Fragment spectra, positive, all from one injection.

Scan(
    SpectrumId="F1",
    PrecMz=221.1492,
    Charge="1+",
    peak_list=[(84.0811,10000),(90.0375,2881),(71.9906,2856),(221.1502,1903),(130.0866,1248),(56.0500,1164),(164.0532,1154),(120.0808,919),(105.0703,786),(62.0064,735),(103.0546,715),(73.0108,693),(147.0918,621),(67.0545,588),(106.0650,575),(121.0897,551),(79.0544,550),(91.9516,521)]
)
Ion C9H21N2O4+, likely [M+H]+ of C9H20N2O4; structure open. Confidence 0.95. Retention time: 16.7 min. Collision energy 53.
Possible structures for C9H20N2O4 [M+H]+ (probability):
CC(NCCCCC(N)C(=O)O)C(O)O: 30%
CC(NC(CCCCN)C(=O)O)C(O)O: 11%
2-amino-6-(2,3-dihydroxypropylamino)hexanoic acid, NC(CCCCNCC(O)CO)C(=O)O: 4%
6-amino-2-(2,3-dihydroxypropylamino)hexanoic acid, NCCCCC(NCC(O)CO)C(=O)O: 3%
other: 52%
Peaks:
m/z 56.0500 C3H6N+
m/z 67.0545 C5H7+
m/z 79.0544 C6H7+
m/z 84.0811 C5H10N+
m/z 103.0546 C8H7+
m/z 105.0703 C8H9+
m/z 106.0650 C7H8N+
m/z 120.0808 C8H10N+
m/z 130.0866 C6H12NO2+ loss of C3H9NO2
m/z 221.1502 C9H21N2O4+ (precursor)

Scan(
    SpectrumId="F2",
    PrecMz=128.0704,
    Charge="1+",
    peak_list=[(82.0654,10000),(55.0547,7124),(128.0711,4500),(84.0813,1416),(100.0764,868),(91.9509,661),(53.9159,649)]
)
The ion is C6H10NO2+. Confidence 1.00. Retention time: 17.0 min. Collision energy 53.
Peaks:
m/z 55.0547 C4H7+ loss of C2H3NO2
m/z 82.0654 C5H8N+ loss of CH2O2
m/z 84.0813 C5H10N+ loss of CO2
m/z 100.0764 C5H10NO+ loss of CO
m/z 128.0711 C6H10NO2+ (precursor)

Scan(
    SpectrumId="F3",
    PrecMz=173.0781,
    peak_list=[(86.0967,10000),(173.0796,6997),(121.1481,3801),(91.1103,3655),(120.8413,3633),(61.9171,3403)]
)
No confident match or formula. Retention time: 18.7 min. Collision energy 53.

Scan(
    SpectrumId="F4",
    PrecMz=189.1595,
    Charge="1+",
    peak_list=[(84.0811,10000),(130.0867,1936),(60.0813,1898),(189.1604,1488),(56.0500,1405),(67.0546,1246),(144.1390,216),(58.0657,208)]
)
[M+H]+ of Nepsilon,nepsilon,nepsilon-trimethyllysine (C9H20N2O2); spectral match. C[N+](C)(C)CCCCC(N)C(=O)[O-]. Retention time: 17.1 min. Collision energy 53.
Peaks:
m/z 56.0500 C3H6N+
m/z 60.0813 C3H10N+ protonated trimethylamine
m/z 67.0546 C5H7+
m/z 84.0811 C5H10N+
m/z 130.0867 C6H12NO2+ loss of C3H9N
m/z 144.1390 C8H18NO+ loss of CH3NO
m/z 189.1604 C9H21N2O2+ (precursor)

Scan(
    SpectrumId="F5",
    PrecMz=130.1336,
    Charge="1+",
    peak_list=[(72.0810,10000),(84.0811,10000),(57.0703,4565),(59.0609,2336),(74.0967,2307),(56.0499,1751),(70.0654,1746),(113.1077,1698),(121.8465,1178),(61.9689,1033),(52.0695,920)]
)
Ion C6H16N3+, likely [M+H]+ of C6H15N3; structure open. Confidence 0.98. Retention time: 18.7 min. Collision energy 53.
Possible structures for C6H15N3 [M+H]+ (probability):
N=CCNCCCCN (in silico): 20%
other: 80%
Peaks:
m/z 56.0499 C3H6N+ loss of C3H10N2
m/z 57.0703 C4H9+ loss of C2H7N3
m/z 59.0609 C2H7N2+ loss of C4H9N
m/z 70.0654 C4H8N+ loss of C2H8N2
m/z 72.0810 C4H10N+ loss of C2H6N2
m/z 74.0967 C4H12N+ loss of C2H4N2
m/z 84.0811 C5H10N+ loss of CH6N2
m/z 113.1077 C6H13N2+ loss of NH3

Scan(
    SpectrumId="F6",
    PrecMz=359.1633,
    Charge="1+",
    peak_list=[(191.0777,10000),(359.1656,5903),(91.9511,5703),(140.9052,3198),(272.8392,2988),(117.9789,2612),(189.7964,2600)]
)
Unknown. Retention time: 17.0 min. Collision energy 53.

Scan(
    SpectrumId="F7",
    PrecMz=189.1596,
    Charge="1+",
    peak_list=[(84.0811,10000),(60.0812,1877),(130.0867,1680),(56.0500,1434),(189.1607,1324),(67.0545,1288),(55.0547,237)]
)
Level 2: Nepsilon,nepsilon,nepsilon-trimethyllysine | C9H20N2O2 | [M+H]+ | C[N+](C)(C)CCCCC(N)C(=O)[O-]. Retention time: 17.5 min. Collision energy 53.
Peaks:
m/z 56.0500 C3H6N+
m/z 60.0812 C3H10N+ protonated trimethylamine
m/z 67.0545 C5H7+
m/z 84.0811 C5H10N+
m/z 130.0867 C6H12NO2+ loss of C3H9N
m/z 189.1607 C9H21N2O2+ (precursor)

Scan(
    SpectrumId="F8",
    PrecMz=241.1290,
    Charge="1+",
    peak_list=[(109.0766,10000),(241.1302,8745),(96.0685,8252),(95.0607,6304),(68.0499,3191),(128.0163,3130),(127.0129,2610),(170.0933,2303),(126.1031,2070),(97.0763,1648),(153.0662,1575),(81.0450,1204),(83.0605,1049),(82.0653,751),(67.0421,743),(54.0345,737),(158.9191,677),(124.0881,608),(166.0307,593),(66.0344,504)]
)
C10H16N4O3, [M+H]+: Anserine or an isomer (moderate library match). Cn1cncc1CC(NC(=O)CCN)C(=O)O. Retention time: 17.1 min. Collision energy 53.
Peaks:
m/z 54.0345 C3H4N+
m/z 68.0499 C4H6N+
m/z 81.0450 C4H5N2+
m/z 83.0605 C4H7N2+
m/z 95.0607 C5H7N2+
m/z 97.0763 C5H9N2+
m/z 109.0766 C6H9N2+
m/z 124.0881 C6H10N3+
m/z 126.1031 C6H12N3+
m/z 153.0662 C7H9N2O2+ loss of C3H8N2O
m/z 170.0933 C7H12N3O2+ loss of C3H5NO
m/z 241.1302 C10H17N4O3+ (precursor)

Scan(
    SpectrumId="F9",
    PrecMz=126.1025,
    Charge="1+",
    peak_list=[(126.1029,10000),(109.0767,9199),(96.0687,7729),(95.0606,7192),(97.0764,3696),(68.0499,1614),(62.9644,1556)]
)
3-methylhistamine, C6H11N3, [M+H]+, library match (level 2). SMILES C(N)Cc1cncn1C. Retention time: 16.6 min. Collision energy 53.
Peaks:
m/z 68.0499 C4H6N+ loss of C2H6N2
m/z 95.0606 C5H7N2+ loss of CH5N
m/z 97.0764 C5H9N2+ loss of CH3N
m/z 109.0767 C6H9N2+ loss of NH3
m/z 126.1029 C6H12N3+ (precursor)

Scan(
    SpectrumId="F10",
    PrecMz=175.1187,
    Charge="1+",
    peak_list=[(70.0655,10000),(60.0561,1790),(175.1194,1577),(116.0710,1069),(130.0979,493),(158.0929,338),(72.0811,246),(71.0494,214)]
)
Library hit: Arginine; C6H14N4O2; [M+H]+; N=C(N)NCCCC(N)C(=O)O. Retention time: 16.7 min. Collision energy 53.
Peaks:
m/z 70.0655 C4H8N+
m/z 71.0494 C4H7O+
m/z 72.0811 C4H10N+
m/z 116.0710 C5H10NO2+ loss of CH5N3
m/z 130.0979 C5H12N3O+ loss of CH3NO
m/z 158.0929 C6H12N3O2+ loss of NH3
m/z 175.1194 C6H15N4O2+ (precursor)

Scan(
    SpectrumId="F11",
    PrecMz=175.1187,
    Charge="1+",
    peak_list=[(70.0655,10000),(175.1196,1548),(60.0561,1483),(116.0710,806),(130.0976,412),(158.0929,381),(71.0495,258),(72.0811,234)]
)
[M+H]+, C6H14N4O2, N=C(N)NCCCC(N)C(=O)O, Arginine [level 2]. Retention time: 17.1 min. Collision energy 53.
Peaks:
m/z 70.0655 C4H8N+
m/z 71.0495 C4H7O+
m/z 72.0811 C4H10N+
m/z 116.0710 C5H10NO2+ loss of CH5N3
m/z 130.0976 C5H12N3O+ loss of CH3NO
m/z 175.1196 C6H15N4O2+ (precursor)

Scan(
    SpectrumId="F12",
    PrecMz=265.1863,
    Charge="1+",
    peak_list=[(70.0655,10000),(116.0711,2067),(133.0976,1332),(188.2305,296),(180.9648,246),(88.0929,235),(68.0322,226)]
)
The ion is C10H25N4O4+. Likely class: Carboxylic acids and derivatives. Confidence 1.00. Retention time: 17.2 min. Collision energy 53.
Possible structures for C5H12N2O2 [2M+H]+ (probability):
Ornithine, NCCCC(N)C(=O)O: 30%
other: 70%
Peaks:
m/z 70.0655 C4H8N+
m/z 116.0711 C5H10NO2+
m/z 133.0976 C5H13N2O2+

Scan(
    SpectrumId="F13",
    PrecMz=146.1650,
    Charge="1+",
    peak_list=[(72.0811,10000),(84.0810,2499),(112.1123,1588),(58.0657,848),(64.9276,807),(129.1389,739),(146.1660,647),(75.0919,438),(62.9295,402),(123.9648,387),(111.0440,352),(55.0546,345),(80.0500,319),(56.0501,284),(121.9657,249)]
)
Neutral formula C7H19N3 ([M+H]+); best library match spermidine, SMILES NCCCCNCCCN. Retention time: 17.4 min. Collision energy 53.
Peaks:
m/z 58.0657 C3H8N+ loss of C4H12N2
m/z 72.0811 C4H10N+ loss of C3H10N2
m/z 75.0919 C3H11N2+ loss of C4H9N
m/z 129.1389 C7H17N2+ loss of NH3
m/z 146.1660 C7H20N3+ (precursor)

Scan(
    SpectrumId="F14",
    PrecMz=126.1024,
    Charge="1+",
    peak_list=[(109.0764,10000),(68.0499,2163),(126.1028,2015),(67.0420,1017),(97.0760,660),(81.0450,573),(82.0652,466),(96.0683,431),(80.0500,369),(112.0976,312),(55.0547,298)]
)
Ion C6H12N3+, likely [M+H]+ of C6H11N3; structure open. Confidence 0.99. Retention time: 18.7 min. Collision energy 53.
Peaks:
m/z 68.0499 C4H6N+ loss of C2H6N2
m/z 81.0450 C4H5N2+ loss of C2H7N
m/z 82.0652 C5H8N+ loss of CH4N2
m/z 97.0760 C5H9N2+ loss of CH3N
m/z 109.0764 C6H9N2+ loss of NH3
m/z 126.1028 C6H12N3+ (precursor)

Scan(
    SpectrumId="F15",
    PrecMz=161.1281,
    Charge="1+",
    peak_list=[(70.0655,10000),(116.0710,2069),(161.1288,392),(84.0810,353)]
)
The ion is C7H17N2O2+. Confidence 1.00. Retention time: 16.7 min. Collision energy 53.
Peaks:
m/z 70.0655 C4H8N+ loss of C3H9NO2
m/z 116.0710 C5H10NO2+ loss of C2H7N
m/z 161.1288 C7H17N2O2+ (precursor)

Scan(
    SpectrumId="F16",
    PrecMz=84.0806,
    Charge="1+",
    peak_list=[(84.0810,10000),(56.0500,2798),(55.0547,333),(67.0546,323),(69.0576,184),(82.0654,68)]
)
The ion is C5H10N+. Confidence 1.00. Retention time: 16.9 min. Collision energy 53.
Peaks:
m/z 55.0547 C4H7+ loss of CH3N
m/z 56.0500 C3H6N+ loss of C2H4
m/z 67.0546 C5H7+ loss of NH3
m/z 84.0810 C5H10N+ (precursor)

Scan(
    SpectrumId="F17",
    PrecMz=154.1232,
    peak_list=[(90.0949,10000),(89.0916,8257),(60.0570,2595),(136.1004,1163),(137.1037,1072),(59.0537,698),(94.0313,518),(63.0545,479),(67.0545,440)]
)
No confident match or formula. Retention time: 17.0 min. Collision energy 53.

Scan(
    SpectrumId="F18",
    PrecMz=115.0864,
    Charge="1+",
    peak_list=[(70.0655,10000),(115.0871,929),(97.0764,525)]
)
Ion C5H11N2O+, likely [M+H]+ of C5H10N2O; structure open. Confidence 0.92. Retention time: 17.2 min. Collision energy 53.
Possible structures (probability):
3-aminopiperidin-2-one, NC1CCCNC1=O as [M+H]+: 21%
Ornithine, NCCCC(N)C(=O)O as [M+H-H2O]+: 18%
prolinamide, NC(=O)C1CCCN1 as [M+H]+: 11%
other: 50%
Peaks:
m/z 70.0655 C4H8N+ loss of CH3NO
m/z 97.0764 C5H9N2+ loss of H2O
m/z 115.0871 C5H11N2O+ (precursor)

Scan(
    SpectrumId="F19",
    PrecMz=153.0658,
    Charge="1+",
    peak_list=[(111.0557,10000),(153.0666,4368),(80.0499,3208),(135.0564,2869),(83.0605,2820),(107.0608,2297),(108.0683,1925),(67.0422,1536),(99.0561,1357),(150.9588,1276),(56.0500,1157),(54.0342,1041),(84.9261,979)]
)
The ion is C7H9N2O2+. Confidence 1.00. Retention time: 16.6 min. Collision energy 53.
Peaks:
m/z 54.0342 C3H4N+ loss of C4H5NO2
m/z 56.0500 C3H6N+ loss of C4H3NO2
m/z 80.0499 C5H6N+ loss of C2H3NO2
m/z 83.0605 C4H7N2+ loss of C3H2O2
m/z 99.0561 C4H7N2O+ loss of C3H2O
m/z 107.0608 C6H7N2+ loss of CH2O2
m/z 108.0683 C6H8N2+•
m/z 111.0557 C5H7N2O+ loss of C2H2O
m/z 135.0564 C7H7N2O+ loss of H2O
m/z 153.0666 C7H9N2O2+ (precursor)

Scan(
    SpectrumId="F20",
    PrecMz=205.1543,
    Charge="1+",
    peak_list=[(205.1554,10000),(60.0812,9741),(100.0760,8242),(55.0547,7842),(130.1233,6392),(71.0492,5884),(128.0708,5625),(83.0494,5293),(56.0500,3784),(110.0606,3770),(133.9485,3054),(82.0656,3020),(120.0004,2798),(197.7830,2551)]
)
The ion is C9H21N2O3+. Confidence 1.00. Retention time: 17.1 min. Collision energy 53.
Peaks:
m/z 55.0547 C4H7+
m/z 56.0500 C3H6N+
m/z 60.0812 C3H10N+
m/z 71.0492 C4H7O+
m/z 82.0656 C5H8N+
m/z 83.0494 C5H7O+
m/z 100.0760 C5H10NO+
m/z 110.0606 C6H8NO+ loss of C3H13NO2
m/z 128.0708 C6H10NO2+ loss of C3H11NO
m/z 130.1233 C7H16NO+ loss of C2H5NO2
m/z 205.1554 C9H21N2O3+ (precursor)

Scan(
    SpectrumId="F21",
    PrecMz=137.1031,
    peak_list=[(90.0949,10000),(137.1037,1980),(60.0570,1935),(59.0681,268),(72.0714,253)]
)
Unknown. Retention time: 16.9 min. Collision energy 53.

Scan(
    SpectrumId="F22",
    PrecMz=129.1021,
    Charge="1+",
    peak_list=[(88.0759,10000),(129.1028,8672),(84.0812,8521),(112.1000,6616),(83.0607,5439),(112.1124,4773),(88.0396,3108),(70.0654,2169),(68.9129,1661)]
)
The ion is C6H13N2O+. Confidence 1.00. Retention time: 17.5 min. Collision energy 53.
Peaks:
m/z 70.0654 C4H8N+ loss of C2H5NO
m/z 83.0607 C4H7N2+ loss of C2H6O
m/z 84.0812 C5H10N+ loss of CH3NO
m/z 88.0759 C4H10NO+ loss of C2H3N
m/z 129.1028 C6H13N2O+ (precursor)

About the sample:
Species: Rattus norvegicus
Acquired on: Thermo Q Exactive Orbitrap
Dose: 15 mg/kg/day
Time: 3 weeks treatment
Treatment: fluoxetine
Material: serum
Health: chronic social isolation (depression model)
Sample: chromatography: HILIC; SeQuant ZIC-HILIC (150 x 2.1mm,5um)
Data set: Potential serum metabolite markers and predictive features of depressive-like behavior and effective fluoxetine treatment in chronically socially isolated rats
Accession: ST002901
